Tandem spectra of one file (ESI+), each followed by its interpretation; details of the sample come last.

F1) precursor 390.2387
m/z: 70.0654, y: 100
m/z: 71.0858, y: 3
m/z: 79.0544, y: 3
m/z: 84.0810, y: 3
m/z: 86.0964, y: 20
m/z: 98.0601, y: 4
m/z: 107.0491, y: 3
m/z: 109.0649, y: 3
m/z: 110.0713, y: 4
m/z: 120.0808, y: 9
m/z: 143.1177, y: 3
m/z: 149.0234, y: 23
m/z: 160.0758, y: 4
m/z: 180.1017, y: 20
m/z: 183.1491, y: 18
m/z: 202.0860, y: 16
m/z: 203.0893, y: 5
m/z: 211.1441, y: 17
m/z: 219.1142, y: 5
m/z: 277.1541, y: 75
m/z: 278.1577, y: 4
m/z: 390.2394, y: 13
Likely formula C21H31N3O4 ([M+H]+, ion C21H32N3O4+). tR 2.5 min.
Possible structures for C21H31N3O4 [M+H]+ (probability): COC(=O)C(Cc1ccccc1)NC(=O)C1CCCN1C(=O)C(N)CC(C)C (in silico), p=0.20; something else, p=0.80
Assigned peaks: m/z 70.0654 C4H8N+; m/z 86.0964 C5H12N+; m/z 98.0601 C5H8NO+; m/z 120.0808 C8H10N+; m/z 149.0234 C8H5O3+; m/z 180.1017 C10H14NO2+; m/z 183.1491 C10H19N2O+; m/z 202.0860 C12H12NO2+ (loss of C9H20N2O2); m/z 211.1441 C11H19N2O2+ (loss of C10H13NO2); m/z 277.1541 C15H21N2O3+ (loss of C6H11NO); m/z 390.2394 C21H32N3O4+ precursor

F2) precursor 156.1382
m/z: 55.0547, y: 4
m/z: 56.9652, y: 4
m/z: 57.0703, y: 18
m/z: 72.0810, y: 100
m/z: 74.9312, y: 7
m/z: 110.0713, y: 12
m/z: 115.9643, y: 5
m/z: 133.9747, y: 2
Ion formula C9H18NO+; adduct and structure open. tR 2.5 min.
Assigned peaks: m/z 57.0703 C4H9+ (loss of C5H9NO); m/z 72.0810 C4H10N+ (loss of C5H8O)

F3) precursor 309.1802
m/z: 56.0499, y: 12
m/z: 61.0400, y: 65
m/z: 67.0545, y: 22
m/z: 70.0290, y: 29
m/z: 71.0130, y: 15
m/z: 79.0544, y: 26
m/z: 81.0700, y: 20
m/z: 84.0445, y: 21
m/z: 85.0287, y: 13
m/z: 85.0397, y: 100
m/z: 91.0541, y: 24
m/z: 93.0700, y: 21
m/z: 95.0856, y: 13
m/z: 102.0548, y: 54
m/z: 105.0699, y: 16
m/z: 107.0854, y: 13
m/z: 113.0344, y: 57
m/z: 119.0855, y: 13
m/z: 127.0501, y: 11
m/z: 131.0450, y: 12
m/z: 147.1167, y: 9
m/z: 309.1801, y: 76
Tentative composition C16H25N2O4+. tR 2.5 min.
Assigned peaks: m/z 56.0499 C3H6N+; m/z 67.0545 C5H7+; m/z 70.0290 C3H4NO+; m/z 71.0130 C3H3O2+; m/z 79.0544 C6H7+; m/z 81.0700 C6H9+; m/z 84.0445 C4H6NO+; m/z 85.0287 C4H5O2+; m/z 85.0397 C3H5N2O+; m/z 91.0541 C7H7+; m/z 93.0700 C7H9+; m/z 95.0856 C7H11+; m/z 102.0548 C4H8NO2+; m/z 105.0699 C8H9+; m/z 107.0854 C8H11+; m/z 113.0344 C4H5N2O2+ (loss of C12H20O2); m/z 119.0855 C9H11+ (loss of C7H14N2O4); m/z 127.0501 C5H7N2O2+ (loss of C11H18O2); m/z 131.0450 C4H7N2O3+ (loss of C12H18O); m/z 147.1167 C11H15+ (loss of C5H10N2O4); m/z 309.1801 C16H25N2O4+ precursor

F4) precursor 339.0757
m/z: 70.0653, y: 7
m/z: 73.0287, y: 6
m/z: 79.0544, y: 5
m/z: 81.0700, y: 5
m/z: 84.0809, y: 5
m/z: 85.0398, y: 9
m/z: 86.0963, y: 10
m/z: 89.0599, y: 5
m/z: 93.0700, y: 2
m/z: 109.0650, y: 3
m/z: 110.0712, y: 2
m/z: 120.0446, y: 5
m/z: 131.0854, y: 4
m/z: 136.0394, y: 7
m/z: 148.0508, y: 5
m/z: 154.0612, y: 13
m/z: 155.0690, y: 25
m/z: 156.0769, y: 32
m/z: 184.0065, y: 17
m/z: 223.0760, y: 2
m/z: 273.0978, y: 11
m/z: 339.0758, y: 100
Likely formula C13H14N4O5S ([M+H]+, ion C13H15N4O5S+). tR 2.5 min.
Possible structures for C13H14N4O5S [M+H]+ (probability): COc1cc(NS(=O)(=O)c2ccc(NC=O)cc2)nc(OC)n1, p=0.45; COc1cc(OC)nc(NS(=O)(=O)c2ccc(NC=O)cc2)n1 (in silico), p=0.08; something else, p=0.47
Assigned peaks: m/z 70.0653 C4H8N+; m/z 73.0287 C3H5O2+; m/z 79.0544 C6H7+; m/z 81.0700 C6H9+; m/z 84.0809 C5H10N+; m/z 85.0398 C3H5N2O+; m/z 89.0599 C4H9O2+; m/z 93.0700 C7H9+; m/z 109.0650 C7H9O+; m/z 110.0712 C5H8N3+; m/z 120.0446 C7H6NO+; m/z 131.0854 C10H11+; m/z 136.0394 C7H6NO2+; m/z 148.0508 C7H6N3O+ (loss of C6H9NO4S); m/z 154.0612 C6H8N3O2+ (loss of C7H7NO3S); m/z 155.0690 C6H9N3O2+•; m/z 156.0769 C6H10N3O2+ (loss of C7H5NO3S); m/z 184.0065 C7H6NO3S+ (loss of C6H9N3O2); m/z 273.0978 C13H13N4O3+ (loss of H2O2S); m/z 339.0758 C13H15N4O5S+ precursor

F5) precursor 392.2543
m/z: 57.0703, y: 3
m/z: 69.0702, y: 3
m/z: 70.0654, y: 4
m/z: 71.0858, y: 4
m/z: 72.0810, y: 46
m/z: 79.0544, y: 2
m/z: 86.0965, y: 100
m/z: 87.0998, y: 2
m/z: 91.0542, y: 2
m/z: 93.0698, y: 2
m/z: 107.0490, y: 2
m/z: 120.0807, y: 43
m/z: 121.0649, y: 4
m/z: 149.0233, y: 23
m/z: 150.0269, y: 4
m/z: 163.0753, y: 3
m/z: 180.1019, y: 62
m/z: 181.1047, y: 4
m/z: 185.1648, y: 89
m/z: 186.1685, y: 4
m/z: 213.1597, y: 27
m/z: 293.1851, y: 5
Likely formula C21H33N3O4 ([M+H]+, ion C21H34N3O4+). Class: Polypeptides. tR 2.6 min.
Assigned peaks: m/z 71.0858 C5H11+; m/z 72.0810 C4H10N+; m/z 86.0965 C5H12N+; m/z 120.0807 C8H10N+; m/z 121.0649 C8H9O+; m/z 149.0233 C8H5O3+; m/z 180.1019 C10H14NO2+; m/z 185.1648 C10H21N2O+; m/z 213.1597 C11H21N2O2+ (loss of C10H13NO2); m/z 293.1851 C16H25N2O3+ (loss of C5H9NO)

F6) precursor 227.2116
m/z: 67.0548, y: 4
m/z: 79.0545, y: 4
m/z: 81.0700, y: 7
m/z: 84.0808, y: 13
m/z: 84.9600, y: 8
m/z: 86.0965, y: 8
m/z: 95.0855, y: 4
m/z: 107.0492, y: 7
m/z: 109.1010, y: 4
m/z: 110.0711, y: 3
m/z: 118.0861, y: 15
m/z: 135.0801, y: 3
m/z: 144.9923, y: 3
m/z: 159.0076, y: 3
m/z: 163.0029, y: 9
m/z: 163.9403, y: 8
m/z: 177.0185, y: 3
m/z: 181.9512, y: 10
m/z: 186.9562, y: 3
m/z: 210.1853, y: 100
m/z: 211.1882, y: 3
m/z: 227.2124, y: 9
Ion formula C13H27N2O+; adduct and structure open. tR 2.6 min.
Assigned peaks: m/z 79.0545 C6H7+ (loss of C7H20N2O); m/z 81.0700 C6H9+ (loss of C7H18N2O); m/z 84.0808 C5H10N+ (loss of C8H17NO); m/z 86.0965 C5H12N+ (loss of C8H15NO); m/z 95.0855 C7H11+ (loss of C6H16N2O); m/z 107.0492 C7H7O+ (loss of C6H20N2); m/z 210.1853 C13H24NO+ (loss of NH3); m/z 227.2124 C13H27N2O+ precursor

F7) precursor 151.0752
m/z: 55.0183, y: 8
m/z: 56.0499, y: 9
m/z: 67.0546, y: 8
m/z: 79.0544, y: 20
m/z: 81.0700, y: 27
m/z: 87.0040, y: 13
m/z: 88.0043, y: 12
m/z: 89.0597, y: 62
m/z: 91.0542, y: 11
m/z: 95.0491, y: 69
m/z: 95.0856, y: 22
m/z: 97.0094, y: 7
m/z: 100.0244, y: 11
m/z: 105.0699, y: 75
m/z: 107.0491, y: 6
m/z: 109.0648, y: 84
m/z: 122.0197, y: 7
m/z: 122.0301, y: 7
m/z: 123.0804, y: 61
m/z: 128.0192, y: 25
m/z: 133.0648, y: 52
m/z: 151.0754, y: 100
Ion formula C9H11O2+; adduct and structure open. tR 2.7 min.
Assigned peaks: m/z 55.0183 C3H3O+ (loss of C6H8O); m/z 67.0546 C5H7+ (loss of C4H4O2); m/z 79.0544 C6H7+ (loss of C3H4O2); m/z 81.0700 C6H9+ (loss of C3H2O2); m/z 91.0542 C7H7+ (loss of C2H4O2); m/z 95.0491 C6H7O+ (loss of C3H4O); m/z 95.0856 C7H11+ (loss of C2O2); m/z 105.0699 C8H9+ (loss of CH2O2); m/z 107.0491 C7H7O+ (loss of C2H4O); m/z 109.0648 C7H9O+ (loss of C2H2O); m/z 123.0804 C8H11O+ (loss of CO); m/z 133.0648 C9H9O+ (loss of H2O); m/z 151.0754 C9H11O2+ precursor

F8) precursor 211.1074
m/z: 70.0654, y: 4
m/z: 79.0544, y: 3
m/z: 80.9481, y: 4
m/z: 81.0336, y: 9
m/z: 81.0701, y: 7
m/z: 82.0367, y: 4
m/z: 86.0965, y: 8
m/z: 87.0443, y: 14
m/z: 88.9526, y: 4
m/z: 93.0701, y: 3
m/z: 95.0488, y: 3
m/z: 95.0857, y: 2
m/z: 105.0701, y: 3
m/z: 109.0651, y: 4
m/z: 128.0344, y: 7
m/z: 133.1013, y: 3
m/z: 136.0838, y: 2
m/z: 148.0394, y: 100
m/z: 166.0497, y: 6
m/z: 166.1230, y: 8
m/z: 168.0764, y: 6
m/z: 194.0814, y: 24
Likely formula C10H11NO3 ([M+NH4]+, ion C10H15N2O3+). tR 2.7 min.
Assigned peaks: m/z 81.0336 C5H5O+ (loss of C5H10N2O2); m/z 81.0701 C6H9+ (loss of C4H6N2O3); m/z 86.0965 C5H12N+ (loss of C5H3NO3); m/z 87.0443 C4H7O2+ (loss of C6H8N2O); m/z 128.0344 C5H6NO3+ (loss of C5H9N); m/z 148.0394 C8H6NO2+ (loss of C2H9NO); m/z 166.0497 C8H8NO3+ (loss of C2H7N); m/z 194.0814 C10H12NO3+ (loss of NH3)

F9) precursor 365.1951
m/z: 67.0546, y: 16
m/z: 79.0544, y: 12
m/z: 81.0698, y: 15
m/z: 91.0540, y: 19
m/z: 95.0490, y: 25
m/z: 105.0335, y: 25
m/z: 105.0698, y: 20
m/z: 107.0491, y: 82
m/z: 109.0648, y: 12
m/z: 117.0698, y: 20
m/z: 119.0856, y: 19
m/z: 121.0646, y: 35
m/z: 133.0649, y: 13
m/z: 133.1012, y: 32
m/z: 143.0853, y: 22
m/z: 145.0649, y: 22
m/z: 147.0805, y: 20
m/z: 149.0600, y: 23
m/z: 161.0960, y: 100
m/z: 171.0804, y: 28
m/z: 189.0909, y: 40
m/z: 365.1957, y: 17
Likely formula C20H28O6 ([M+H]+, ion C20H29O6+). tR 2.7 min.
Assigned peaks: m/z 67.0546 C5H7+; m/z 79.0544 C6H7+; m/z 81.0698 C6H9+; m/z 91.0540 C7H7+; m/z 95.0490 C6H7O+; m/z 105.0335 C7H5O+; m/z 105.0698 C8H9+; m/z 107.0491 C7H7O+; m/z 109.0648 C7H9O+; m/z 117.0698 C9H9+; m/z 119.0856 C9H11+; m/z 121.0646 C8H9O+; m/z 133.0649 C9H9O+; m/z 133.1012 C10H13+; m/z 143.0853 C11H11+; m/z 145.0649 C10H9O+; m/z 147.0805 C10H11O+; m/z 149.0600 C9H9O2+; m/z 161.0960 C11H13O+; m/z 171.0804 C12H11O+ (loss of C8H18O5); m/z 189.0909 C12H13O2+ (loss of C8H16O4); m/z 365.1957 C20H29O6+ precursor

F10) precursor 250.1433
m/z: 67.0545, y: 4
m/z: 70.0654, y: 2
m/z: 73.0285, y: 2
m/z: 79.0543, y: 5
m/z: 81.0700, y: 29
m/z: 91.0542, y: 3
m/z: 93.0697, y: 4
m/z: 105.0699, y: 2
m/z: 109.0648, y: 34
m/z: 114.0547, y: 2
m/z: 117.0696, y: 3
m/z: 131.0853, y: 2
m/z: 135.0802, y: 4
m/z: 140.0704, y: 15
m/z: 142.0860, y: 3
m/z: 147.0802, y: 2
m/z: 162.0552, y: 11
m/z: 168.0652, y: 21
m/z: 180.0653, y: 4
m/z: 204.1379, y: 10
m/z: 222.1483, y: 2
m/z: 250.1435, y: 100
Ion formula C14H20NO3+; adduct and structure open. tR 2.8 min.
Assigned peaks: m/z 67.0545 C5H7+ (loss of C9H13NO3); m/z 70.0654 C4H8N+ (loss of C10H12O3); m/z 73.0285 C3H5O2+ (loss of C11H15NO); m/z 79.0543 C6H7+ (loss of C8H13NO3); m/z 81.0700 C6H9+ (loss of C8H11NO3); m/z 91.0542 C7H7+ (loss of C7H13NO3); m/z 93.0697 C7H9+ (loss of C7H11NO3); m/z 105.0699 C8H9+ (loss of C6H11NO3); m/z 109.0648 C7H9O+ (loss of C7H11NO2); m/z 114.0547 C5H8NO2+ (loss of C9H12O); m/z 117.0696 C9H9+ (loss of C5H11NO3); m/z 131.0853 C10H11+ (loss of C4H9NO3); m/z 135.0802 C9H11O+ (loss of C5H9NO2); m/z 140.0704 C7H10NO2+ (loss of C7H10O); m/z 142.0860 C7H12NO2+ (loss of C7H8O); m/z 147.0802 C10H11O+ (loss of C4H9NO2); m/z 162.0552 C9H8NO2+ (loss of C5H12O); m/z 168.0652 C8H10NO3+ (loss of C6H10); m/z 180.0653 C9H10NO3+ (loss of C5H10); m/z 204.1379 C13H18NO+ (loss of CH2O2); m/z 222.1483 C13H20NO2+ (loss of CO); m/z 250.1435 C14H20NO3+ precursor

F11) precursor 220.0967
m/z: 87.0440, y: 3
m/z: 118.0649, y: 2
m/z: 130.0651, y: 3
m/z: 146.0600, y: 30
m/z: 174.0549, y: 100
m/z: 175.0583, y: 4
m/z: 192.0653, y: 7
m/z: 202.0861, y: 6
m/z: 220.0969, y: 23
Ion formula C12H14NO3+; adduct and structure open. tR 2.8 min.
Assigned peaks: m/z 146.0600 C9H8NO+ (loss of C3H6O2); m/z 174.0549 C10H8NO2+ (loss of C2H6O); m/z 192.0653 C10H10NO3+ (loss of C2H4); m/z 202.0861 C12H12NO2+ (loss of H2O); m/z 220.0969 C12H14NO3+ precursor

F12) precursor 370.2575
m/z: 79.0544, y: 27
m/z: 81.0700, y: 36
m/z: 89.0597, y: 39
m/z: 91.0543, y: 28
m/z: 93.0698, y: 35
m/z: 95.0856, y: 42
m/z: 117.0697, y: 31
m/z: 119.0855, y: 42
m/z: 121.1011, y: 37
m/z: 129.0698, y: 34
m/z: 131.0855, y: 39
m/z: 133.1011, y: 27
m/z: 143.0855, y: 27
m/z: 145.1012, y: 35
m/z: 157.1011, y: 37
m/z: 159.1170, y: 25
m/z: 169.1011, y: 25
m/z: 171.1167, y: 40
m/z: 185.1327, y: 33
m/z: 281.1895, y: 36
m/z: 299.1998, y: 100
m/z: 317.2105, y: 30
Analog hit: dinoprost | CCCCCC(O)C=CC1C(O)CC(O)C1CC=CCCCC(=O)O | [M+NH4]+ | delta -2.0157 | -H2. Formula C20H32O5, [M+NH4]+. The formula is firmer than the structure. tR 2.9 min.
Assigned peaks: m/z 79.0544 C6H7+; m/z 81.0700 C6H9+; m/z 91.0543 C7H7+; m/z 93.0698 C7H9+; m/z 95.0856 C7H11+; m/z 117.0697 C9H9+; m/z 119.0855 C9H11+; m/z 121.1011 C9H13+; m/z 129.0698 C10H9+; m/z 131.0855 C10H11+; m/z 133.1011 C10H13+; m/z 143.0855 C11H11+; m/z 145.1012 C11H13+; m/z 157.1011 C12H13+; m/z 159.1170 C12H15+; m/z 169.1011 C13H13+; m/z 171.1167 C13H15+ (loss of C7H21NO5); m/z 185.1327 C14H17+ (loss of C6H19NO5); m/z 281.1895 C20H25O+ (loss of H11NO4); m/z 299.1998 C20H27O2+ (loss of H9NO3); m/z 317.2105 C20H29O3+ (loss of 2 H2O + NH3)

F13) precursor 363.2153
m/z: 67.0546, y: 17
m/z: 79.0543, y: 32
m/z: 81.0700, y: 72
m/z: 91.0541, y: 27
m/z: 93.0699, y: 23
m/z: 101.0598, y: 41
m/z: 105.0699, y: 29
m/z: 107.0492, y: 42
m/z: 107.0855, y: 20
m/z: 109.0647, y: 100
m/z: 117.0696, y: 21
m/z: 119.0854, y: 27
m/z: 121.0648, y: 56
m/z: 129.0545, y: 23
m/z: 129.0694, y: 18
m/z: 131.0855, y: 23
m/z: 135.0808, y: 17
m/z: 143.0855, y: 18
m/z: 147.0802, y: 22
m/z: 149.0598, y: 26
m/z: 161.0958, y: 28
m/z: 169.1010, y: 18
Likely formula C21H30O5 ([M+H]+, ion C21H31O5+). tR 2.9 min.
Assigned peaks: m/z 67.0546 C5H7+; m/z 79.0543 C6H7+; m/z 81.0700 C6H9+; m/z 91.0541 C7H7+; m/z 93.0699 C7H9+; m/z 101.0598 C5H9O2+; m/z 105.0699 C8H9+; m/z 107.0492 C7H7O+; m/z 107.0855 C8H11+; m/z 109.0647 C7H9O+; m/z 117.0696 C9H9+; m/z 119.0854 C9H11+; m/z 121.0648 C8H9O+; m/z 129.0545 C6H9O3+; m/z 129.0694 C10H9+; m/z 131.0855 C10H11+; m/z 135.0808 C9H11O+; m/z 143.0855 C11H11+; m/z 147.0802 C10H11O+; m/z 149.0598 C9H9O2+; m/z 161.0958 C11H13O+; m/z 169.1010 C13H13+ (loss of C8H18O5)

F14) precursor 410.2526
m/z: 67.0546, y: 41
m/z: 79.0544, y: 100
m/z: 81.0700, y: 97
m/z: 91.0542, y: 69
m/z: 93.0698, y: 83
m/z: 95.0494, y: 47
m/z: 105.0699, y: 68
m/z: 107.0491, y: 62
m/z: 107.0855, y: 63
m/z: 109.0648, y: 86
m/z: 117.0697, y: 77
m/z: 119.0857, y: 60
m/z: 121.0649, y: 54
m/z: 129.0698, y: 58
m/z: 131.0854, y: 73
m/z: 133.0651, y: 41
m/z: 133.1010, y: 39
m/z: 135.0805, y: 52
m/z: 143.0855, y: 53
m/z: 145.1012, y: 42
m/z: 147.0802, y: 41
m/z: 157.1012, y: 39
Likely formula C22H32O6 ([M+NH4]+, ion C22H36NO6+). tR 2.9 min.
Assigned peaks: m/z 67.0546 C5H7+; m/z 79.0544 C6H7+; m/z 81.0700 C6H9+; m/z 91.0542 C7H7+; m/z 93.0698 C7H9+; m/z 95.0494 C6H7O+; m/z 105.0699 C8H9+; m/z 107.0491 C7H7O+; m/z 107.0855 C8H11+; m/z 109.0648 C7H9O+; m/z 117.0697 C9H9+; m/z 119.0857 C9H11+; m/z 121.0649 C8H9O+; m/z 129.0698 C10H9+; m/z 131.0854 C10H11+; m/z 133.0651 C9H9O+; m/z 133.1010 C10H13+; m/z 135.0805 C9H11O+; m/z 143.0855 C11H11+; m/z 145.1012 C11H13+; m/z 147.0802 C10H11O+; m/z 157.1012 C12H13+

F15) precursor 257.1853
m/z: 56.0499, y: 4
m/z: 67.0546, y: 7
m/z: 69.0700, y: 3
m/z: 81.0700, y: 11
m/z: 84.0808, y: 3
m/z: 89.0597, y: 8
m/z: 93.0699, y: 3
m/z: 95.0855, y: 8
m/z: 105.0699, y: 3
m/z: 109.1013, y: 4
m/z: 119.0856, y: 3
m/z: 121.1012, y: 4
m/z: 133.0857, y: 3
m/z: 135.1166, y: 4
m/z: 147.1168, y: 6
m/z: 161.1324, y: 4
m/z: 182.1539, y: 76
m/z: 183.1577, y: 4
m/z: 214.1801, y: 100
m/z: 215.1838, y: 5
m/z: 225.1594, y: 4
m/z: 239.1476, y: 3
Likely formula C13H24N2O3 ([M+H]+, ion C13H25N2O3+). tR 2.9 min.
Assigned peaks: m/z 56.0499 C3H6N+; m/z 67.0546 C5H7+ (loss of C8H18N2O3); m/z 81.0700 C6H9+ (loss of C7H16N2O3); m/z 95.0855 C7H11+ (loss of C6H14N2O3); m/z 147.1168 C11H15+ (loss of C2H10N2O3); m/z 182.1539 C11H20NO+ (loss of C2H5NO2); m/z 214.1801 C12H24NO2+ (loss of HNCO); m/z 225.1594 C12H21N2O2+ (loss of CH4O)

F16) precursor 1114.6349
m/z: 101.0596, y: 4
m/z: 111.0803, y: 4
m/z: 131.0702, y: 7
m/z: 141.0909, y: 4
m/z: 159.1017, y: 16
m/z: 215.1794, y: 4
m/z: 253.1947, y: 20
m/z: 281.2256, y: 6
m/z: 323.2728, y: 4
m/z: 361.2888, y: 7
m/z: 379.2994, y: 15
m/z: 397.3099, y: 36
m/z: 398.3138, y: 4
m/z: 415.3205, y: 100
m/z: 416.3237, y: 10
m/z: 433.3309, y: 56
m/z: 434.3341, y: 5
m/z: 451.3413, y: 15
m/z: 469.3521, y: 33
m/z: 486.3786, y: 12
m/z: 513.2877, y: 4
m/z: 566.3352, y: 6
Likely formula C27H48O9S ([2M+NH4]+, ion C54H100NO18S2+). Another ion of the same compound would help confirm this. tR 2.9 min.
Assigned peaks: m/z 101.0596 C5H9O2+; m/z 131.0702 C6H11O3+; m/z 141.0909 C8H13O2+; m/z 159.1017 C8H15O3+; m/z 253.1947 C19H25+; m/z 281.2256 C21H29+; m/z 361.2888 C27H37+; m/z 379.2994 C27H39O+; m/z 397.3099 C27H41O2+; m/z 415.3205 C27H43O3+; m/z 433.3309 C27H45O4+; m/z 513.2877 C27H45O7S+

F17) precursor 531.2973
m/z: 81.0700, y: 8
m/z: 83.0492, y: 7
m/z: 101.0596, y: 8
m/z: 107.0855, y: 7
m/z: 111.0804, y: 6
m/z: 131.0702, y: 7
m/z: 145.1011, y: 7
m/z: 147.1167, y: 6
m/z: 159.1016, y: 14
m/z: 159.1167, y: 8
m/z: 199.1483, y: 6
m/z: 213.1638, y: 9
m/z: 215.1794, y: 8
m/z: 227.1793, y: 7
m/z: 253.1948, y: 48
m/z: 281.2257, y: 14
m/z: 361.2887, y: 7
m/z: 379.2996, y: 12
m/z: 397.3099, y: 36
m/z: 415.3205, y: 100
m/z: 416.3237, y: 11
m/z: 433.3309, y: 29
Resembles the [M+H-H2O]+ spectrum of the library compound (CC(CCC(CCO)OS(=O)(=O)O)C1CCC2C3C(O)CC4CC(O)CCC4(C)C3CC(O)C12C, m/z 501.2881); the precursor differs by +CH2O. Ion formula C27H47O8S+. The link is tentative. tR 2.9 min.
Assigned peaks: m/z 107.0855 C8H11+; m/z 145.1011 C11H13+; m/z 147.1167 C11H15+; m/z 159.1167 C12H15+; m/z 199.1483 C15H19+; m/z 213.1638 C16H21+; m/z 215.1794 C16H23+; m/z 227.1793 C17H23+; m/z 253.1948 C19H25+; m/z 281.2257 C21H29+; m/z 433.3309 C27H45O4+ (loss of H2O4S)

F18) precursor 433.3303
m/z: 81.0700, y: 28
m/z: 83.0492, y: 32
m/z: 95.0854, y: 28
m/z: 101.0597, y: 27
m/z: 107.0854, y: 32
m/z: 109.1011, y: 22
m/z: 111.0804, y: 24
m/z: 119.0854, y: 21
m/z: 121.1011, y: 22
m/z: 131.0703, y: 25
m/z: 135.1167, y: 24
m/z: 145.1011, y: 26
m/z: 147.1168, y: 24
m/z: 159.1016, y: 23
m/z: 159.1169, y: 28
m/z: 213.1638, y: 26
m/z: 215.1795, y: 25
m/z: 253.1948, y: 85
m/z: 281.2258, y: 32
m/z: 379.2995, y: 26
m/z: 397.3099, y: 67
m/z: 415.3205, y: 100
Ion formula C27H45O4+; adduct and structure open. Possibly an in-source product of F16. tR 2.9 min.
Assigned peaks: m/z 81.0700 C6H9+; m/z 83.0492 C5H7O+; m/z 95.0854 C7H11+; m/z 101.0597 C5H9O2+; m/z 107.0854 C8H11+; m/z 109.1011 C8H13+; m/z 111.0804 C7H11O+; m/z 119.0854 C9H11+; m/z 121.1011 C9H13+; m/z 131.0703 C6H11O3+; m/z 135.1167 C10H15+; m/z 145.1011 C11H13+; m/z 147.1168 C11H15+; m/z 159.1016 C8H15O3+; m/z 159.1169 C12H15+; m/z 213.1638 C16H21+; m/z 215.1795 C16H23+; m/z 379.2995 C27H39O+ (loss of 3 H2O); m/z 397.3099 C27H41O2+ (loss of 2 H2O); m/z 415.3205 C27H43O3+ (loss of H2O)

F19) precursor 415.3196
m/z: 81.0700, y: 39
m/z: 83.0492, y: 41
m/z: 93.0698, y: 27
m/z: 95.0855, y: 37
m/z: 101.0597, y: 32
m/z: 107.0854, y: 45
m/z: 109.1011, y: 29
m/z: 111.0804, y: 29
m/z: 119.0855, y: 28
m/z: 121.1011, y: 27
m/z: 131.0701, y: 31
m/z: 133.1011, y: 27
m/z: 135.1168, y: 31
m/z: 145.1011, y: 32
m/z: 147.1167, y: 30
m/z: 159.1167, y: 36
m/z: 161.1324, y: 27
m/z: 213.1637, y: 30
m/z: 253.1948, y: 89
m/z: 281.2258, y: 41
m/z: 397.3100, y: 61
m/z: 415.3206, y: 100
Ion formula C27H43O3+; adduct and structure open. Class: Steroids and steroid derivatives. May be an in-source fragment of F16. tR 2.9 min.
Assigned peaks: m/z 81.0700 C6H9+; m/z 83.0492 C5H7O+; m/z 93.0698 C7H9+; m/z 95.0855 C7H11+; m/z 101.0597 C5H9O2+; m/z 107.0854 C8H11+; m/z 109.1011 C8H13+; m/z 111.0804 C7H11O+; m/z 119.0855 C9H11+; m/z 121.1011 C9H13+; m/z 131.0701 C6H11O3+; m/z 133.1011 C10H13+; m/z 135.1168 C10H15+; m/z 145.1011 C11H13+; m/z 147.1167 C11H15+; m/z 159.1167 C12H15+; m/z 161.1324 C12H17+; m/z 213.1637 C16H21+; m/z 253.1948 C19H25+ (loss of C8H18O3); m/z 281.2258 C21H29+ (loss of C6H14O3); m/z 397.3100 C27H41O2+ (loss of H2O); m/z 415.3206 C27H43O3+ precursor

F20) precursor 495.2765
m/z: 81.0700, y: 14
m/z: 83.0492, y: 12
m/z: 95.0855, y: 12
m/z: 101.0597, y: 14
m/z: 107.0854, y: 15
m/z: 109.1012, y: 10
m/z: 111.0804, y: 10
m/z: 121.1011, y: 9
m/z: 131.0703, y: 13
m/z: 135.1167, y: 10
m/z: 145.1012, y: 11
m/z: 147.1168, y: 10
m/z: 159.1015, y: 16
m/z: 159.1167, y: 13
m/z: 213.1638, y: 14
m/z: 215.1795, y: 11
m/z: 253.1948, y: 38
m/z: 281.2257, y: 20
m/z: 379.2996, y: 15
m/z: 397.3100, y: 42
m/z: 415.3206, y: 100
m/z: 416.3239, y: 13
Likely formula C27H46O8S ([M+H-2H2O]+, ion C27H43O6S+). tR 2.9 min.
Possible structures for C27H46O8S [M+H-2H2O]+ (probability): CC(CCC1OCC1COS(=O)(=O)O)C1CCC2C3C(O)CC4CC(O)CCC4(C)C3CC(O)C12C (in silico), p=0.08; CC(COS(=O)(=O)O)C(=O)CCC(C)C1CCC2C3C(O)CC4CC(O)CCC4(C)C3CC(O)C12C (in silico), p=0.03; something else, p=0.89
Assigned peaks: m/z 81.0700 C6H9+; m/z 83.0492 C5H7O+; m/z 95.0855 C7H11+; m/z 101.0597 C5H9O2+; m/z 107.0854 C8H11+; m/z 109.1012 C8H13+; m/z 111.0804 C7H11O+; m/z 121.1011 C9H13+; m/z 131.0703 C6H11O3+; m/z 135.1167 C10H15+; m/z 145.1012 C11H13+; m/z 147.1168 C11H15+; m/z 159.1015 C8H15O3+; m/z 159.1167 C12H15+; m/z 213.1638 C16H21+; m/z 215.1795 C16H23+; m/z 253.1948 C19H25+; m/z 281.2257 C21H29+; m/z 397.3100 C27H41O2+ (loss of H2O4S); m/z 415.3206 C27H43O3+ (loss of SO3)

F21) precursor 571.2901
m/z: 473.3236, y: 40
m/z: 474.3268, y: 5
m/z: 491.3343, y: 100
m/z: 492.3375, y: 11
Likely formula C27H48O9S ([M+Na]+, ion C27H48NaO9S+). tR 2.9 min.
Possible structures for C27H48O9S [M+Na]+ (probability): 5beta-scymnol sulfate, CC(CCC(O)C(CO)COS(=O)(=O)O)C1CCC2C3C(O)CC4CC(O)CCC4(C)C3CC(O)C12C, p=0.30; something else, p=0.70
Assigned peaks: m/z 473.3236 C27H46NaO5+ (loss of H2O4S); m/z 491.3343 C27H48NaO6+ (loss of SO3)

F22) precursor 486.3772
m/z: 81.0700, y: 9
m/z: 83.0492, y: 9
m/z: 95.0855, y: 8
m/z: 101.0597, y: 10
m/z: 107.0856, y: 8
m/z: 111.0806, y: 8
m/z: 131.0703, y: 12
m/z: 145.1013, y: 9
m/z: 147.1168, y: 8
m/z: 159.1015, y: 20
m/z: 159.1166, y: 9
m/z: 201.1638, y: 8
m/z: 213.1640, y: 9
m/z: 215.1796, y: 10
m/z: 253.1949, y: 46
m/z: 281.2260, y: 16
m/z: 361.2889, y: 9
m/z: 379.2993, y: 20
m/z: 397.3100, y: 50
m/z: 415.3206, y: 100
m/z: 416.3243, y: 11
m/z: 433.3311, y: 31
Ion formula C27H52NO6+; adduct and structure open. tR 3.0 min.
Assigned peaks: m/z 81.0700 C6H9+; m/z 83.0492 C5H7O+; m/z 95.0855 C7H11+; m/z 101.0597 C5H9O2+; m/z 107.0856 C8H11+; m/z 111.0806 C7H11O+; m/z 131.0703 C6H11O3+; m/z 145.1013 C11H13+; m/z 147.1168 C11H15+; m/z 159.1015 C8H15O3+; m/z 159.1166 C12H15+; m/z 201.1638 C15H21+; m/z 213.1640 C16H21+; m/z 215.1796 C16H23+; m/z 253.1949 C19H25+; m/z 397.3100 C27H41O2+ (loss of H11NO4); m/z 415.3206 C27H43O3+ (loss of H9NO3); m/z 433.3311 C27H45O4+ (loss of 2 H2O + NH3)

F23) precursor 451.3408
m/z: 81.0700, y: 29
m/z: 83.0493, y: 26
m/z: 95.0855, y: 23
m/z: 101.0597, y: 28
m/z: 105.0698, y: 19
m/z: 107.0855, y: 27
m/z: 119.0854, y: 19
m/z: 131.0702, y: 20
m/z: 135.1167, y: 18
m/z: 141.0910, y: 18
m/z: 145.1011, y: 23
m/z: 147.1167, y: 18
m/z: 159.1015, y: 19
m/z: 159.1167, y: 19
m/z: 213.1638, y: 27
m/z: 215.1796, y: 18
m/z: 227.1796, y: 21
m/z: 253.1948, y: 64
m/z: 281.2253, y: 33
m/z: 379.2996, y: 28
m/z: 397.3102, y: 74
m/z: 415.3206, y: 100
Ion formula C27H47O5+; adduct and structure open. Class: Steroids and steroid derivatives. tR 3.0 min.
Possible structures (probability): Anhydroscymnol, CC(CCC1OCC1CO)C1CCC2C3C(O)CC4CC(O)CCC4(C)C3CC(O)C12C as [M+H]+, p=0.09; Scymnol, CC(CCC(O)C(CO)CO)C1CCC2C3C(O)CC4CC(O)CCC4(C)C3CC(O)C12C as [M+H-H2O]+, p=0.03; something else, p=0.88
Assigned peaks: m/z 81.0700 C6H9+; m/z 83.0493 C5H7O+; m/z 95.0855 C7H11+; m/z 101.0597 C5H9O2+; m/z 105.0698 C8H9+; m/z 107.0855 C8H11+; m/z 119.0854 C9H11+; m/z 131.0702 C6H11O3+; m/z 135.1167 C10H15+; m/z 141.0910 C8H13O2+; m/z 145.1011 C11H13+; m/z 147.1167 C11H15+; m/z 159.1015 C8H15O3+; m/z 159.1167 C12H15+; m/z 213.1638 C16H21+; m/z 215.1796 C16H23+; m/z 227.1796 C17H23+; m/z 379.2996 C27H39O+ (loss of H8O4); m/z 397.3102 C27H41O2+ (loss of 3 H2O); m/z 415.3206 C27H43O3+ (loss of 2 H2O)

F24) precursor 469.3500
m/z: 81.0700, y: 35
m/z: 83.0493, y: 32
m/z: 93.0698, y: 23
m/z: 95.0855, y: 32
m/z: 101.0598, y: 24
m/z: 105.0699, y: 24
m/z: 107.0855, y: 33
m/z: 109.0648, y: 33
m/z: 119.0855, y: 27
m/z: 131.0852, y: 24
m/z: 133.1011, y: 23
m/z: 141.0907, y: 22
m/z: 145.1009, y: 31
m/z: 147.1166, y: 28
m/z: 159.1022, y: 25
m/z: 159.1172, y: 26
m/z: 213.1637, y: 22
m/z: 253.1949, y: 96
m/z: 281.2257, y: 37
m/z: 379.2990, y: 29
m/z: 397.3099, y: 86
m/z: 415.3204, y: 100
Ion formula C27H49O6+; adduct and structure open. tR 3.0 min.
Assigned peaks: m/z 81.0700 C6H9+; m/z 83.0493 C5H7O+; m/z 93.0698 C7H9+; m/z 95.0855 C7H11+; m/z 101.0598 C5H9O2+; m/z 105.0699 C8H9+; m/z 107.0855 C8H11+; m/z 109.0648 C7H9O+; m/z 119.0855 C9H11+; m/z 131.0852 C10H11+; m/z 133.1011 C10H13+; m/z 141.0907 C8H13O2+; m/z 145.1009 C11H13+; m/z 147.1166 C11H15+; m/z 159.1022 C8H15O3+; m/z 159.1172 C12H15+; m/z 213.1637 C16H21+; m/z 253.1949 C19H25+; m/z 379.2990 C27H39O+ (loss of H10O5); m/z 397.3099 C27H41O2+ (loss of H8O4); m/z 415.3204 C27H43O3+ (loss of 3 H2O)

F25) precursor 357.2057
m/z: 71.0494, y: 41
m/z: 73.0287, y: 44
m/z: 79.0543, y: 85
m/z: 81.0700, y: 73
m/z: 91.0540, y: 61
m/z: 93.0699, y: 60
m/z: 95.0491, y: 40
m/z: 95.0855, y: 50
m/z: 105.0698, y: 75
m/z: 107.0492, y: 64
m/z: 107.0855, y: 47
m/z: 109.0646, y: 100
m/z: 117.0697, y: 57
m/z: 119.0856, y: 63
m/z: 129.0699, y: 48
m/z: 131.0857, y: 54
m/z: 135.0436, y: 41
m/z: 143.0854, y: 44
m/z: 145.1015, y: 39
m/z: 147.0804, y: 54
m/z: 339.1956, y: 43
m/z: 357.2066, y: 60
Ion formula C22H29O4+; adduct and structure open. tR 3.0 min.
Assigned peaks: m/z 71.0494 C4H7O+; m/z 73.0287 C3H5O2+; m/z 79.0543 C6H7+; m/z 81.0700 C6H9+; m/z 91.0540 C7H7+; m/z 93.0699 C7H9+; m/z 95.0491 C6H7O+; m/z 95.0855 C7H11+; m/z 105.0698 C8H9+; m/z 107.0492 C7H7O+; m/z 107.0855 C8H11+; m/z 109.0646 C7H9O+; m/z 117.0697 C9H9+; m/z 119.0856 C9H11+; m/z 129.0699 C10H9+; m/z 131.0857 C10H11+; m/z 135.0436 C8H7O2+; m/z 143.0854 C11H11+; m/z 145.1015 C11H13+; m/z 147.0804 C10H11O+; m/z 339.1956 C22H27O3+ (loss of H2O); m/z 357.2066 C22H29O4+ precursor

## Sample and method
Source given for the study: environmental samples
Instrument: Q Exactive
Preparation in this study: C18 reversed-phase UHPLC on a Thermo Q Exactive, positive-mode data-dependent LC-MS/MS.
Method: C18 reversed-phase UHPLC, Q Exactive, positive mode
Project: EMP 500 Metabolomics
Repository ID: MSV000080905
